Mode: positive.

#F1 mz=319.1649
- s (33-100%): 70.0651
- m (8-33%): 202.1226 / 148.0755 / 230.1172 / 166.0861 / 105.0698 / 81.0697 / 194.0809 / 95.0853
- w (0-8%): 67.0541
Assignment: C17H23N2O4+; most likely C17H22N2O4 as [M+H]+. No structure assigned. Likely class: Carboxylic acids and derivatives. (p = 0.95). RT 294 s.
Assigned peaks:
- 230.1172 = C14H16NO2+ loss of C3H7NO2
- 202.1226 = C13H16NO+ loss of C4H7NO3
- 194.0809 = C10H12NO3+ loss of C7H11NO
- 166.0861 = C9H12NO2+ loss of C8H11NO2
- 148.0755 = C9H10NO+ loss of C8H13NO3
- 105.0698 = C8H9+
- 95.0853 = C7H11+
- 81.0697 = C6H9+
- 70.0651 = C4H8N+
- 67.0541 = C5H7+
Candidates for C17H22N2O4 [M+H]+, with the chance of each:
- CC(NC(=O)CCc1ccccc1)C(=O)N1CCCC1C(=O)O 30%
- CC(NC(=O)C1CCCN1C(=O)CCc1ccccc1)C(=O)O (in silico) 16%
- not listed 54%

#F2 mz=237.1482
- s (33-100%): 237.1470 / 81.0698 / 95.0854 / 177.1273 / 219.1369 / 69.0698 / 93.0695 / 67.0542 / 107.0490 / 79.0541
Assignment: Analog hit: 2-(6-hydroxy-6-methyloctyl)-2H-furan-5-one | CCC(C)(O)CCCCCC1C=CC(=O)O1 | [M+H-H2O]+ | delta +27.9949 | +CO. That gives C14H21O3+. The link is tentative. RT 294 s.
Assigned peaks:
- 237.1470 = precursor
- 219.1369 = C14H19O2+ loss of H2O
- 177.1273 = C12H17O+ loss of C2H4O2
- 107.0490 = C7H7O+ loss of C7H14O2
- 95.0854 = C7H11+ loss of C7H10O3
- 93.0695 = C7H9+ loss of C7H12O3
- 81.0698 = C6H9+ loss of C8H12O3
- 79.0541 = C6H7+ loss of C8H14O3
- 69.0698 = C5H9+ loss of C9H12O3
- 67.0542 = C5H7+ loss of C9H14O3

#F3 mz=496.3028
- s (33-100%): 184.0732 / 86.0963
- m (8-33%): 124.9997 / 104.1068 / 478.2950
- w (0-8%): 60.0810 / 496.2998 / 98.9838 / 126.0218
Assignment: Lipid PC 15:0 (C23H46NO8P, [M+H]+); chains and positions are not fixed. (p = 0.95). RT 295 s.
Assigned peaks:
- 496.2998 = precursor
- 184.0732 = C5H15NO4P+
- 124.9997 = C2H6O4P+
- 104.1068 = C5H14NO+
- 86.0963 = C5H12N+
- 60.0810 = C3H10N+

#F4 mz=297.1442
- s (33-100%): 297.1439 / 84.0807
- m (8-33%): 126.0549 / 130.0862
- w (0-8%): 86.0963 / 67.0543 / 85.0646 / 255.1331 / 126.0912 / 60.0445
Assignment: C14H21N2O5+; most likely C14H20N2O5 as [M+H]+. No structure assigned. Likely class: Carboxylic acids and derivatives. (p = 0.95). RT 295 s.
Assigned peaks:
- 297.1439 = precursor
- 255.1331 = C12H19N2O4+ loss of C2H2O
- 130.0862 = C6H12NO2+ loss of C8H9NO3
- 126.0912 = C7H12NO+ loss of C7H9NO4
- 126.0549 = C6H8NO2+ loss of C8H13NO3
- 86.0963 = C5H12N+
- 85.0646 = C5H9O+
- 84.0807 = C5H10N+
- 67.0543 = C5H7+
- 60.0445 = C2H6NO+
Candidates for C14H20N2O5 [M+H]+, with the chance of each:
- CC(=O)NC(CCCCn1cc(O)c(=O)cc1C)C(=O)O (in silico) 10%
- CC(=O)NC(CCCCn1ccc(=O)c(O)c1C)C(=O)O (in silico) 7%
- not listed 83%

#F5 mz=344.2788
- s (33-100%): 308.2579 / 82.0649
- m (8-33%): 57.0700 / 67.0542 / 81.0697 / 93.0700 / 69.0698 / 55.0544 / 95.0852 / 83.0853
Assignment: Composition C19H38NO4+; not identified further. (p = 0.99). RT 296 s.
Assigned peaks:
- 308.2579 = C19H34NO2+ loss of 2 H2O
- 95.0852 = C7H11+
- 93.0700 = C7H9+
- 83.0853 = C6H11+
- 82.0649 = C5H8N+
- 81.0697 = C6H9+
- 69.0698 = C5H9+
- 67.0542 = C5H7+
- 57.0700 = C4H9+
- 55.0544 = C4H7+

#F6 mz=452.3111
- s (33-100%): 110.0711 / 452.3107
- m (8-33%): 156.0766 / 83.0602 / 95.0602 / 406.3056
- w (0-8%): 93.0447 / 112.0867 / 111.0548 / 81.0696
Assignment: C24H42N3O5+; most likely C24H41N3O5 as [M+H]+. No structure assigned. Likely class: Carboxylic acids and derivatives. (p = 0.93). RT 296 s.
Assigned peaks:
- 452.3107 = precursor
- 406.3056 = C23H40N3O3+ loss of CH2O2
- 156.0766 = C6H10N3O2+
- 110.0711 = C5H8N3+
- 95.0602 = C5H7N2+
- 93.0447 = C5H5N2+
- 83.0602 = C4H7N2+
Candidates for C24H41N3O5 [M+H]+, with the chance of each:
- O=C(O)CCCCCCCCCCCCCCCCC(=O)NC(Cc1cnc[nH]1)C(=O)O (in silico) 9%
- O=C(CCCCCCCC1OC1CCCCCCCCO)NC(Cc1cnc[nH]1)C(=O)O (in silico) 5%
- not listed 86%

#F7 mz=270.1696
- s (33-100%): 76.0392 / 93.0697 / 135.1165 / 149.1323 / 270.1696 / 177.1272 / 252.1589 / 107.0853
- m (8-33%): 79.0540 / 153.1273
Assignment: C14H24NO4+; most likely C14H23NO4 as [M+H]+. No structure assigned. Likely class: Carboxylic acids and derivatives. (p = 0.71). RT 296 s.
Assigned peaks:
- 270.1696 = precursor
- 252.1589 = C14H22NO3+ loss of H2O
- 177.1272 = C12H17O+ loss of C2H7NO3
- 153.1273 = C10H17O+ loss of C4H7NO3
- 149.1323 = C11H17+ loss of C3H7NO4
- 135.1165 = C10H15+ loss of C4H9NO4
- 107.0853 = C8H11+ loss of C6H13NO4
- 93.0697 = C7H9+ loss of C7H15NO4
- 79.0540 = C6H7+ loss of C8H17NO4
- 76.0392 = C2H6NO2+ loss of C12H18O2
Candidates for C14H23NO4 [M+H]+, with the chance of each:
- CCCCCC1C(=O)CCC1CC(=O)NCC(=O)O (in silico) 12%
- not listed 88%

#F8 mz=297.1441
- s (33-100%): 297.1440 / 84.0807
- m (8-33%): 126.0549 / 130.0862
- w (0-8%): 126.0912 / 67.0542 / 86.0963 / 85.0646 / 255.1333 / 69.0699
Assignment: C14H21N2O5+; most likely C14H20N2O5 as [M+H]+. No structure assigned. Likely class: Carboxylic acids and derivatives. (p = 0.96). RT 299 s.
Assigned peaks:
- 297.1440 = precursor
- 255.1333 = C12H19N2O4+ loss of C2H2O
- 130.0862 = C6H12NO2+ loss of C8H9NO3
- 126.0912 = C7H12NO+ loss of C7H9NO4
- 126.0549 = C6H8NO2+ loss of C8H13NO3
- 86.0963 = C5H12N+
- 85.0646 = C5H9O+
- 84.0807 = C5H10N+
- 69.0699 = C5H9+
- 67.0542 = C5H7+
Candidates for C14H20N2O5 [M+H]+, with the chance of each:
- CC(=O)NC(CCCCn1cc(O)c(=O)cc1C)C(=O)O (in silico) 10%
- CC(=O)NC(CCCCn1ccc(=O)c(O)c1C)C(=O)O (in silico) 7%
- not listed 83%

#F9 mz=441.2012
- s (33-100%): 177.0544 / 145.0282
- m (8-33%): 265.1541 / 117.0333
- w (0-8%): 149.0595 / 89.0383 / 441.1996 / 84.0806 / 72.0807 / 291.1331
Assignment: Tentative: Diferuloyl putrescine (C24H28N2O6, [M+H]+), COc1cc(C=CC(=O)NCCCCNC(=O)C=Cc2ccc(O)c(OC)c2)ccc1O, or a close isomer. Belongs to Benzenoids / Phenols. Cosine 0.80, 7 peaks. RT 299 s.
Assigned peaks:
- 441.1996 = precursor
- 291.1331 = C15H19N2O4+ loss of C9H10O2
- 265.1541 = C14H21N2O3+ loss of C10H8O3
- 177.0544 = C10H9O3+
- 149.0595 = C9H9O2+
- 145.0282 = C9H5O2+
- 117.0333 = C8H5O+

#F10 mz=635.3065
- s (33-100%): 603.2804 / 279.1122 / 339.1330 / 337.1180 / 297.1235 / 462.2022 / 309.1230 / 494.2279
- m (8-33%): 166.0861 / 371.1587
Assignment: C34H43N4O8+; most likely C34H42N4O8 as [M+H]+. No structure assigned. Likely class: Tetrapyrroles and derivatives. (p = 0.95). RT 299 s.
Assigned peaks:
- 603.2804 = C33H39N4O7+ loss of CH4O
- 494.2279 = C27H32N3O6+ loss of C7H11NO2
- 462.2022 = C26H28N3O5+ loss of C8H15NO3
- 371.1587 = C20H23N2O5+
- 339.1330 = C19H19N2O4+
- 337.1180 = C19H17N2O4+
- 309.1230 = C18H17N2O3+
- 297.1235 = C17H17N2O3+
- 279.1122 = C17H15N2O2+
- 166.0861 = C9H12NO2+
Candidates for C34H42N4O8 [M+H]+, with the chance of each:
- CCC1=C(C)C(=O)NC1Cc1[nH]c2c(c1C)C(=O)C(C(=O)OC)C2c1[nH]c(CC2NC(=O)C(CCO)=C2C)c(C)c1CCC(=O)O (in silico) 7%
- C=CC1=C(C)C(Cc2[nH]c(C3c4[nH]c(CC5NC(=O)C(C)C5CCO)c(C)c4C(=O)C3C(=O)OC)c(CCC(=O)O)c2C)NC1=O (in silico) 3%
- not listed 90%

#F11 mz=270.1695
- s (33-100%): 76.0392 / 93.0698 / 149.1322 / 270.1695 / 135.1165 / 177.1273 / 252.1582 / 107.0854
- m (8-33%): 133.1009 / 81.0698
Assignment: C14H24NO4+; most likely C14H23NO4 as [M+H]+. No structure assigned. Likely class: Carboxylic acids and derivatives. (p = 0.71). RT 300 s.
Assigned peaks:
- 270.1695 = precursor
- 252.1582 = C14H22NO3+ loss of H2O
- 177.1273 = C12H17O+ loss of C2H7NO3
- 149.1322 = C11H17+ loss of C3H7NO4
- 135.1165 = C10H15+ loss of C4H9NO4
- 133.1009 = C10H13+ loss of C4H11NO4
- 107.0854 = C8H11+ loss of C6H13NO4
- 93.0698 = C7H9+ loss of C7H15NO4
- 81.0698 = C6H9+ loss of C8H15NO4
- 76.0392 = C2H6NO2+ loss of C12H18O2
Candidates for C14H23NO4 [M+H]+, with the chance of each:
- CCCCCC1C(=O)CCC1CC(=O)NCC(=O)O (in silico) 12%
- not listed 88%

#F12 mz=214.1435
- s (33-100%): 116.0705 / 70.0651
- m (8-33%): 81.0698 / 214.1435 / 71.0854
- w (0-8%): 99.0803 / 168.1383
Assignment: C11H20NO3+; most likely C11H19NO3 as [M+H]+. No structure assigned. Likely class: Carboxylic acids and derivatives. (p = 0.98). RT 301 s.
Assigned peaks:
- 214.1435 = precursor
- 168.1383 = C10H18NO+ loss of CH2O2
- 116.0705 = C5H10NO2+ loss of C6H10O
- 99.0803 = C6H11O+ loss of C5H9NO2
- 81.0698 = C6H9+ loss of C5H11NO3
- 71.0854 = C5H11+ loss of C6H9NO3
- 70.0651 = C4H8N+ loss of C7H12O3
Candidates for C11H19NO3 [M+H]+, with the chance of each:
- 1-(4-methylpentanoyl)pyrrolidine-2-carboxylic acid, CC(C)CCC(=O)N1CCCC1C(=O)O (in silico) 11%
- 1-hexanoylpyrrolidine-2-carboxylic acid, CCCCCC(=O)N1CCCC1C(=O)O 8%
- not listed 81%

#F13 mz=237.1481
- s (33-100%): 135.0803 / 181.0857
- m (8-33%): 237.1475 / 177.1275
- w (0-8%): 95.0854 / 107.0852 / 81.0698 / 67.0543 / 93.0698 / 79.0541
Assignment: Composition C14H21O3+; not identified further. (p = 0.99). RT 302 s.
Assigned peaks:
- 237.1475 = precursor
- 181.0857 = C10H13O3+ loss of C4H8
- 177.1275 = C12H17O+ loss of C2H4O2
- 135.0803 = C9H11O+ loss of C5H10O2
- 107.0852 = C8H11+ loss of C6H10O3
- 95.0854 = C7H11+ loss of C7H10O3
- 93.0698 = C7H9+ loss of C7H12O3
- 81.0698 = C6H9+ loss of C8H12O3
- 79.0541 = C6H7+ loss of C8H14O3
- 67.0543 = C5H7+ loss of C9H14O3

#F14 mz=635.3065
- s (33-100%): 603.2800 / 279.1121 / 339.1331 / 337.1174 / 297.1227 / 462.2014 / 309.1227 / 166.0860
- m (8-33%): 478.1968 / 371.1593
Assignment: C34H43N4O8+; most likely C34H42N4O8 as [M+H]+. No structure assigned. Likely class: Tetrapyrroles and derivatives. (p = 0.95). RT 303 s.
Assigned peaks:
- 603.2800 = C33H39N4O7+ loss of CH4O
- 478.1968 = C26H28N3O6+ loss of C8H15NO2
- 462.2014 = C26H28N3O5+ loss of C8H15NO3
- 371.1593 = C20H23N2O5+
- 339.1331 = C19H19N2O4+
- 337.1174 = C19H17N2O4+
- 309.1227 = C18H17N2O3+
- 297.1227 = C17H17N2O3+
- 279.1121 = C17H15N2O2+
- 166.0860 = C9H12NO2+
Candidates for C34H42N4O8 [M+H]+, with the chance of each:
- CCC1=C(C)C(=O)NC1Cc1[nH]c2c(c1C)C(=O)C(C(=O)OC)C2c1[nH]c(CC2NC(=O)C(CCO)=C2C)c(C)c1CCC(=O)O (in silico) 7%
- C=CC1=C(C)C(Cc2[nH]c(C3c4[nH]c(CC5NC(=O)C(C)C5CCO)c(C)c4C(=O)C3C(=O)OC)c(CCC(=O)O)c2C)NC1=O (in silico) 3%
- not listed 90%

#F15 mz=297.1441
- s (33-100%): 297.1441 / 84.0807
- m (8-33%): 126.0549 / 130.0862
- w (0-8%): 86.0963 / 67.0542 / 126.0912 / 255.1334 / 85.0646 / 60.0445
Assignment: C14H21N2O5+; most likely C14H20N2O5 as [M+H]+. No structure assigned. Likely class: Carboxylic acids and derivatives. (p = 0.95). RT 303 s.
Assigned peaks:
- 297.1441 = precursor
- 255.1334 = C12H19N2O4+ loss of C2H2O
- 130.0862 = C6H12NO2+ loss of C8H9NO3
- 126.0912 = C7H12NO+ loss of C7H9NO4
- 126.0549 = C6H8NO2+ loss of C8H13NO3
- 86.0963 = C5H12N+
- 85.0646 = C5H9O+
- 84.0807 = C5H10N+
- 67.0542 = C5H7+
- 60.0445 = C2H6NO+
Candidates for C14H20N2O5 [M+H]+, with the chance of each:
- CC(=O)NC(CCCCn1cc(O)c(=O)cc1C)C(=O)O (in silico) 10%
- CC(=O)NC(CCCCn1ccc(=O)c(O)c1C)C(=O)O (in silico) 7%
- not listed 83%

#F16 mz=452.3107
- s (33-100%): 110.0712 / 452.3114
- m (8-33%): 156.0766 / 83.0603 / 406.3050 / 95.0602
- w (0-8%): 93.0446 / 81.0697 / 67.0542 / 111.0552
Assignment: C24H42N3O5+; most likely C24H41N3O5 as [M+H]+. No structure assigned. Likely class: Carboxylic acids and derivatives. (p = 0.93). RT 303 s.
Assigned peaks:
- 452.3114 = precursor
- 406.3050 = C23H40N3O3+ loss of CH2O2
- 156.0766 = C6H10N3O2+
- 110.0712 = C5H8N3+
- 95.0602 = C5H7N2+
- 93.0446 = C5H5N2+
- 83.0603 = C4H7N2+
- 81.0697 = C6H9+
Candidates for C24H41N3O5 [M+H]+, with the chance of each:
- O=C(O)CCCCCCCCCCCCCCCCC(=O)NC(Cc1cnc[nH]1)C(=O)O (in silico) 9%
- O=C(CCCCCCCC1OC1CCCCCCCCO)NC(Cc1cnc[nH]1)C(=O)O (in silico) 5%
- not listed 86%

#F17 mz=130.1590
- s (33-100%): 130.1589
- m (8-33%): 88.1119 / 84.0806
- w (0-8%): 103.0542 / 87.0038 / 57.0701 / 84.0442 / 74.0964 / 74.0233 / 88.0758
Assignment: Composition C8H20N+; not identified further. Likely class: Organonitrogen compounds. (p = 0.98). RT 305 s.
Assigned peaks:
- 130.1589 = precursor
- 88.1119 = C5H14N+ loss of C3H6
- 74.0964 = C4H12N+ loss of C4H8
- 57.0701 = C4H9+ loss of C4H11N

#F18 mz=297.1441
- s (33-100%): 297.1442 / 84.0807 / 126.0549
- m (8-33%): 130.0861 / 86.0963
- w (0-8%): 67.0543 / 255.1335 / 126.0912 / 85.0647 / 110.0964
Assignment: C14H21N2O5+; most likely C14H20N2O5 as [M+H]+. No structure assigned. Likely class: Carboxylic acids and derivatives. (p = 0.95). RT 307 s.
Assigned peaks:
- 297.1442 = precursor
- 255.1335 = C12H19N2O4+ loss of C2H2O
- 130.0861 = C6H12NO2+ loss of C8H9NO3
- 126.0912 = C7H12NO+ loss of C7H9NO4
- 126.0549 = C6H8NO2+ loss of C8H13NO3
- 110.0964 = C7H12N+ loss of C7H9NO5
- 86.0963 = C5H12N+
- 85.0647 = C5H9O+
- 84.0807 = C5H10N+
- 67.0543 = C5H7+
Candidates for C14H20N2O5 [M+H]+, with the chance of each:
- CC(=O)NC(CCCCn1cc(O)c(=O)cc1C)C(=O)O (in silico) 10%
- CC(=O)NC(CCCCn1ccc(=O)c(O)c1C)C(=O)O (in silico) 7%
- not listed 83%

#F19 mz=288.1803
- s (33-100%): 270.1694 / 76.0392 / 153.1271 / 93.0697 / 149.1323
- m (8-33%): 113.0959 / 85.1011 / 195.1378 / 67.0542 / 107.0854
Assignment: C14H26NO5+; most likely C14H25NO5 as [M+H]+. No structure assigned. Likely class: Carboxylic acids and derivatives. (p = 0.81). RT 308 s.
Assigned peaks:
- 270.1694 = C14H24NO4+ loss of H2O
- 195.1378 = C12H19O2+ loss of C2H7NO3
- 153.1271 = C10H17O+ loss of C4H9NO4
- 149.1323 = C11H17+ loss of C3H9NO5
- 113.0959 = C7H13O+ loss of C7H13NO4
- 107.0854 = C8H11+ loss of C6H15NO5
- 93.0697 = C7H9+ loss of C7H17NO5
- 85.1011 = C6H13+
- 76.0392 = C2H6NO2+
- 67.0542 = C5H7+

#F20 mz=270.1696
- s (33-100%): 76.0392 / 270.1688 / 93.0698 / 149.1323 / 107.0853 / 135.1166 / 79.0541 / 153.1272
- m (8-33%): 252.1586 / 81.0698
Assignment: Composition C14H24NO4+; not identified further. Likely class: Carboxylic acids and derivatives. (p = 1.00). RT 308 s.
Assigned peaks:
- 270.1688 = precursor
- 252.1586 = C14H22NO3+ loss of H2O
- 153.1272 = C10H17O+ loss of C4H7NO3
- 149.1323 = C11H17+ loss of C3H7NO4
- 135.1166 = C10H15+ loss of C4H9NO4
- 107.0853 = C8H11+ loss of C6H13NO4
- 93.0698 = C7H9+ loss of C7H15NO4
- 81.0698 = C6H9+ loss of C8H15NO4
- 79.0541 = C6H7+ loss of C8H17NO4
- 76.0392 = C2H6NO2+ loss of C12H18O2

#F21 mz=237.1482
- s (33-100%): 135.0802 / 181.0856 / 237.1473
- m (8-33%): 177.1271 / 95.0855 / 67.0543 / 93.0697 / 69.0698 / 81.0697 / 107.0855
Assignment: Level 3: related to the [M+H-H2O]+ ion of Dihydrojasmonic Acid, CCCCCC1C(=O)CCC1CC(=O)O, with +C2H2O (+42.0106 Da). That gives C14H21O3+. The scaffold is a hypothesis. RT 308 s.
Assigned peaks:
- 237.1473 = precursor
- 181.0856 = C10H13O3+ loss of C4H8
- 177.1271 = C12H17O+ loss of C2H4O2
- 135.0802 = C9H11O+ loss of C5H10O2
- 107.0855 = C8H11+ loss of C6H10O3
- 95.0855 = C7H11+ loss of C7H10O3
- 93.0697 = C7H9+ loss of C7H12O3
- 81.0697 = C6H9+ loss of C8H12O3
- 69.0698 = C5H9+ loss of C9H12O3
- 67.0543 = C5H7+ loss of C9H14O3

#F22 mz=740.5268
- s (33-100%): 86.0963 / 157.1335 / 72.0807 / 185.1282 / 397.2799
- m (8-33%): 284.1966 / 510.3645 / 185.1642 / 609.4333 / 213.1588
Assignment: C37H70N7O8+; most likely C37H69N7O8 as [M+H]+. No structure assigned. Likely class: Carboxylic acids and derivatives. (p = 0.97). RT 309 s.
Assigned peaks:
- 510.3645 = C26H48N5O5+
- 284.1966 = C14H26N3O3+
- 213.1588 = C11H21N2O2+
- 185.1642 = C10H21N2O+
- 185.1282 = C9H17N2O2+
- 157.1335 = C8H17N2O+
- 86.0963 = C5H12N+
- 72.0807 = C4H10N+

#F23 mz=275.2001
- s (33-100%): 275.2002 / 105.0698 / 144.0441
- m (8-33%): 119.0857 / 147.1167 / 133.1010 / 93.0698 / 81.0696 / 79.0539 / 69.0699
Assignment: Composition C18H27O2+; not identified further. Likely class: Fatty Acyls. (p = 1.00). RT 310 s.
Assigned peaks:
- 275.2002 = precursor
- 147.1167 = C11H15+ loss of C7H12O2
- 133.1010 = C10H13+ loss of C8H14O2
- 119.0857 = C9H11+ loss of C9H16O2
- 105.0698 = C8H9+ loss of C10H18O2
- 93.0698 = C7H9+ loss of C11H18O2
- 81.0696 = C6H9+ loss of C12H18O2
- 79.0539 = C6H7+ loss of C12H20O2
- 69.0699 = C5H9+

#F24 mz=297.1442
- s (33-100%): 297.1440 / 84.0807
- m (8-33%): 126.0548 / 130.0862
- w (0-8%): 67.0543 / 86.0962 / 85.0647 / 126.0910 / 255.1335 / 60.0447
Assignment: C14H21N2O5+; most likely C14H20N2O5 as [M+H]+. No structure assigned. Likely class: Carboxylic acids and derivatives. (p = 0.95). RT 310 s.
Assigned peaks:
- 297.1440 = precursor
- 255.1335 = C12H19N2O4+ loss of C2H2O
- 130.0862 = C6H12NO2+ loss of C8H9NO3
- 126.0910 = C7H12NO+ loss of C7H9NO4
- 126.0548 = C6H8NO2+ loss of C8H13NO3
- 86.0962 = C5H12N+
- 85.0647 = C5H9O+
- 84.0807 = C5H10N+
- 67.0543 = C5H7+
- 60.0447 = C2H6NO+
Candidates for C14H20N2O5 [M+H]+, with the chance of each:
- CC(=O)NC(CCCCn1cc(O)c(=O)cc1C)C(=O)O (in silico) 10%
- CC(=O)NC(CCCCn1ccc(=O)c(O)c1C)C(=O)O (in silico) 7%
- not listed 83%

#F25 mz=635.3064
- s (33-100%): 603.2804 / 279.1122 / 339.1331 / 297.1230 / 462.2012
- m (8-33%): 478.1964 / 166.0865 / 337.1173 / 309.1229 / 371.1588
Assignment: C34H43N4O8+; most likely C34H42N4O8 as [M+H]+. No structure assigned. Likely class: Tetrapyrroles and derivatives. (p = 0.94). RT 311 s.
Assigned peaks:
- 603.2804 = C33H39N4O7+ loss of CH4O
- 478.1964 = C26H28N3O6+ loss of C8H15NO2
- 462.2012 = C26H28N3O5+ loss of C8H15NO3
- 371.1588 = C20H23N2O5+
- 339.1331 = C19H19N2O4+
- 337.1173 = C19H17N2O4+
- 309.1229 = C18H17N2O3+
- 297.1230 = C17H17N2O3+
- 279.1122 = C17H15N2O2+
- 166.0865 = C9H12NO2+
Candidates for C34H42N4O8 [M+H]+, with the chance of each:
- CCC1=C(C)C(=O)NC1Cc1[nH]c2c(c1C)C(=O)C(C(=O)OC)C2c1[nH]c(CC2NC(=O)C(CCO)=C2C)c(C)c1CCC(=O)O (in silico) 7%
- C=CC1=C(C)C(Cc2[nH]c(C3c4[nH]c(CC5NC(=O)C(C)C5CCO)c(C)c4C(=O)C3C(=O)OC)c(CCC(=O)O)c2C)NC1=O (in silico) 3%
- not listed 90%

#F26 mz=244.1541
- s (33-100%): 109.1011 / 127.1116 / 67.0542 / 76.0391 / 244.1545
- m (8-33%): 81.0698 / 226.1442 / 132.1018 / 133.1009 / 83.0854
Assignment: Composition C12H22NO4+; not identified further. Likely class: Carboxylic acids and derivatives. (p = 1.00). RT 311 s.
Assigned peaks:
- 244.1545 = precursor
- 226.1442 = C12H20NO3+ loss of H2O
- 133.1009 = C10H13+ loss of C2H9NO4
- 132.1018 = C6H14NO2+ loss of C6H8O2
- 127.1116 = C8H15O+ loss of C4H7NO3
- 109.1011 = C8H13+ loss of C4H9NO4
- 83.0854 = C6H11+ loss of C6H11NO4
- 81.0698 = C6H9+ loss of C6H13NO4
- 76.0391 = C2H6NO2+ loss of C10H16O2
- 67.0542 = C5H7+ loss of C7H15NO4

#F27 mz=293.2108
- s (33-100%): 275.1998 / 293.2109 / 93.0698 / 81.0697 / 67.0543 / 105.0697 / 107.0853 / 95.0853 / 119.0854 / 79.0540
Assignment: Composition C18H29O3+; not identified further. Likely class: Fatty Acyls. (p = 1.00). RT 311 s.
Assigned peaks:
- 293.2109 = precursor
- 275.1998 = C18H27O2+ loss of H2O
- 119.0854 = C9H11+ loss of C9H18O3
- 107.0853 = C8H11+ loss of C10H18O3
- 105.0697 = C8H9+ loss of C10H20O3
- 95.0853 = C7H11+ loss of C11H18O3
- 93.0698 = C7H9+
- 81.0697 = C6H9+
- 79.0540 = C6H7+
- 67.0543 = C5H7+

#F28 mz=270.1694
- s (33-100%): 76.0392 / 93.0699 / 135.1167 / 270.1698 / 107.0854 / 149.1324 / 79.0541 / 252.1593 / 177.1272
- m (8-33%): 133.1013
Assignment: Composition C14H24NO4+; not identified further. Likely class: Carboxylic acids and derivatives. (p = 1.00). RT 312 s.
Assigned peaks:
- 270.1698 = precursor
- 252.1593 = C14H22NO3+ loss of H2O
- 177.1272 = C12H17O+ loss of C2H7NO3
- 149.1324 = C11H17+ loss of C3H7NO4
- 135.1167 = C10H15+ loss of C4H9NO4
- 133.1013 = C10H13+ loss of C4H11NO4
- 107.0854 = C8H11+ loss of C6H13NO4
- 93.0699 = C7H9+ loss of C7H15NO4
- 79.0541 = C6H7+ loss of C8H17NO4
- 76.0392 = C2H6NO2+ loss of C12H18O2

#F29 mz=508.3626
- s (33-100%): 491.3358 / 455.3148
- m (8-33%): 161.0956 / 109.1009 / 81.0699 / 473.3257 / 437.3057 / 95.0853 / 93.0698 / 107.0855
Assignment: C29H50NO6+; most likely C29H46O6 as [M+NH4]+. No structure assigned. (p = 0.97). RT 313 s.
Assigned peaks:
- 491.3358 = C29H47O6+ loss of NH3
- 473.3257 = C29H45O5+ loss of H2O + NH3
- 455.3148 = C29H43O4+ loss of 2 H2O + NH3
- 437.3057 = C29H41O3+ loss of H9NO3
- 161.0956 = C11H13O+
- 109.1009 = C8H13+
- 107.0855 = C8H11+
- 95.0853 = C7H11+
- 93.0698 = C7H9+
- 81.0699 = C6H9+

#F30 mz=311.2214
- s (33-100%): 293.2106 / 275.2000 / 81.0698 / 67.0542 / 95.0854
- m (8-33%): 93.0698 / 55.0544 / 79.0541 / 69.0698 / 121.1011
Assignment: Composition C18H31O4+; not identified further. (p = 1.00). RT 314 s.
Assigned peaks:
- 293.2106 = C18H29O3+ loss of H2O
- 275.2000 = C18H27O2+ loss of 2 H2O
- 121.1011 = C9H13+ loss of C9H18O4
- 95.0854 = C7H11+
- 93.0698 = C7H9+
- 81.0698 = C6H9+
- 79.0541 = C6H7+
- 69.0698 = C5H9+
- 67.0542 = C5H7+
- 55.0544 = C4H7+

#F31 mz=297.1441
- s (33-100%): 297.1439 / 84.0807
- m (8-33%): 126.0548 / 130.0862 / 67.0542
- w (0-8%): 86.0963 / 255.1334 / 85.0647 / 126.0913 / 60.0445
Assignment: C14H21N2O5+; most likely C14H20N2O5 as [M+H]+. No structure assigned. Likely class: Carboxylic acids and derivatives. (p = 0.95). RT 314 s.
Assigned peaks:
- 297.1439 = precursor
- 255.1334 = C12H19N2O4+ loss of C2H2O
- 130.0862 = C6H12NO2+ loss of C8H9NO3
- 126.0913 = C7H12NO+ loss of C7H9NO4
- 126.0548 = C6H8NO2+ loss of C8H13NO3
- 86.0963 = C5H12N+
- 85.0647 = C5H9O+
- 84.0807 = C5H10N+
- 67.0542 = C5H7+
- 60.0445 = C2H6NO+
Candidates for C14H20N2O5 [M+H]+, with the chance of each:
- CC(=O)NC(CCCCn1cc(O)c(=O)cc1C)C(=O)O (in silico) 10%
- CC(=O)NC(CCCCn1ccc(=O)c(O)c1C)C(=O)O (in silico) 7%
- not listed 83%

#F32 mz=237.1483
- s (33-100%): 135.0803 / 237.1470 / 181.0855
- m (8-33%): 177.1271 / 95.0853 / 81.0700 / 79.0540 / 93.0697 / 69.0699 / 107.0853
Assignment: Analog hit: 2-(7-hydroxy-6-methyloctyl)-2H-furan-5-one | CC(O)C(C)CCCCCC1C=CC(=O)O1 | [M+H-H2O]+ | delta +27.9949 | +CO. That gives C14H21O3+. The scaffold is a hypothesis. RT 315 s.
Assigned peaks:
- 237.1470 = precursor
- 181.0855 = C10H13O3+ loss of C4H8
- 177.1271 = C12H17O+ loss of C2H4O2
- 135.0803 = C9H11O+ loss of C5H10O2
- 107.0853 = C8H11+ loss of C6H10O3
- 95.0853 = C7H11+ loss of C7H10O3
- 93.0697 = C7H9+ loss of C7H12O3
- 81.0700 = C6H9+ loss of C8H12O3
- 79.0540 = C6H7+ loss of C8H14O3
- 69.0699 = C5H9+ loss of C9H12O3

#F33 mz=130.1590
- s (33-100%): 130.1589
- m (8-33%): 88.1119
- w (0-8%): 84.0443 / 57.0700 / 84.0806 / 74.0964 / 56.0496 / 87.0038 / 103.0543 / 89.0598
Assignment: Composition C8H20N+; not identified further. Likely class: Organonitrogen compounds. (p = 0.98). RT 315 s.
Assigned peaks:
- 130.1589 = precursor
- 88.1119 = C5H14N+ loss of C3H6
- 74.0964 = C4H12N+ loss of C4H8
- 57.0700 = C4H9+ loss of C4H11N

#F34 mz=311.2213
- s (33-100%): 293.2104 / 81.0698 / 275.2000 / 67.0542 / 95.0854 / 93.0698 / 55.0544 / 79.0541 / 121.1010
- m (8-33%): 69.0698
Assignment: Level 4: C18H31O4+. RT 317 s.
Assigned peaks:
- 293.2104 = C18H29O3+ loss of H2O
- 275.2000 = C18H27O2+ loss of 2 H2O
- 121.1010 = C9H13+ loss of C9H18O4
- 95.0854 = C7H11+
- 93.0698 = C7H9+
- 81.0698 = C6H9+
- 79.0541 = C6H7+
- 69.0698 = C5H9+
- 67.0542 = C5H7+
- 55.0544 = C4H7+

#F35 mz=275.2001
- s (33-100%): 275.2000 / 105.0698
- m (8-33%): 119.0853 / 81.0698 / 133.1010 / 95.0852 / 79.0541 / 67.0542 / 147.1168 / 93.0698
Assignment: Composition C18H27O2+; not identified further. Likely class: Fatty Acyls. Possibly formed in the source. (p = 1.00). RT 318 s.
Assigned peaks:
- 275.2000 = precursor
- 147.1168 = C11H15+ loss of C7H12O2
- 133.1010 = C10H13+ loss of C8H14O2
- 119.0853 = C9H11+ loss of C9H16O2
- 105.0698 = C8H9+ loss of C10H18O2
- 95.0852 = C7H11+ loss of C11H16O2
- 93.0698 = C7H9+ loss of C11H18O2
- 81.0698 = C6H9+ loss of C12H18O2
- 79.0541 = C6H7+ loss of C12H20O2
- 67.0542 = C5H7+

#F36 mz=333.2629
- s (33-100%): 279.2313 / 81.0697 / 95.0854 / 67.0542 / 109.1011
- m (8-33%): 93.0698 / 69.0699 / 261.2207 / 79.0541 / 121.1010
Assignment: C18H37O5+; most likely C18H36O5 as [M+H]+. No structure assigned. Likely class: Fatty Acyls. (p = 0.98). RT 318 s.
Assigned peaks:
- 279.2313 = C18H31O2+ loss of 3 H2O
- 261.2207 = C18H29O+ loss of H8O4
- 121.1010 = C9H13+
- 109.1011 = C8H13+
- 95.0854 = C7H11+
- 93.0698 = C7H9+
- 81.0697 = C6H9+
- 79.0541 = C6H7+
- 69.0699 = C5H9+
- 67.0542 = C5H7+
Candidates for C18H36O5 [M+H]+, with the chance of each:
- CCCCCC(O)C(O)CC(O)CCCCCCCCC(=O)O (in silico) 5%
- 9,10,13-trihydroxystearic acid, CCCCCC(O)CCC(O)C(O)CCCCCCCC(=O)O 4%
- 9,12,13-trihydroxyoctadecanoic acid, CCCCCC(O)C(O)CCC(O)CCCCCCCC(=O)O (in silico) 3%
- not listed 88%

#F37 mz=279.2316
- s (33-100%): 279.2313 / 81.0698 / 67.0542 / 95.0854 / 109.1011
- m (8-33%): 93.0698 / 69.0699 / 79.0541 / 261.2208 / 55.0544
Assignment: Composition C18H31O2+; not identified further. Likely class: Fatty Acyls. (p = 1.00). RT 318 s.
Assigned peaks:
- 279.2313 = precursor
- 261.2208 = C18H29O+ loss of H2O
- 109.1011 = C8H13+ loss of C10H18O2
- 95.0854 = C7H11+ loss of C11H20O2
- 93.0698 = C7H9+ loss of C11H22O2
- 81.0698 = C6H9+ loss of C12H22O2
- 79.0541 = C6H7+
- 69.0699 = C5H9+
- 67.0542 = C5H7+
- 55.0544 = C4H7+

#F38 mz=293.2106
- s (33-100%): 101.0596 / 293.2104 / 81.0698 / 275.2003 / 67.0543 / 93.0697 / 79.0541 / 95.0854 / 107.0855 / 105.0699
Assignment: Composition C18H29O3+; not identified further. Likely class: Fatty Acyls. (p = 1.00). RT 318 s.
Assigned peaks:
- 293.2104 = precursor
- 275.2003 = C18H27O2+ loss of H2O
- 107.0855 = C8H11+ loss of C10H18O3
- 105.0699 = C8H9+ loss of C10H20O3
- 101.0596 = C5H9O2+ loss of C13H20O
- 95.0854 = C7H11+ loss of C11H18O3
- 93.0697 = C7H9+
- 81.0698 = C6H9+
- 79.0541 = C6H7+
- 67.0543 = C5H7+

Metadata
Sample origin: Mus musculus
MS platform: Q Exactive
Study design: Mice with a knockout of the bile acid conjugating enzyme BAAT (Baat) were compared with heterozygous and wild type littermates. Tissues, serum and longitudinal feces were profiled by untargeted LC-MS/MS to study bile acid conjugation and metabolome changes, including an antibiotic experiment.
Genotype: heterozygous Baat knockout
Material: feces
Extract: 70% methanol
Data set: BAAT knockout mouse metabolome
Tags: Mouse, bile acid, BAAT
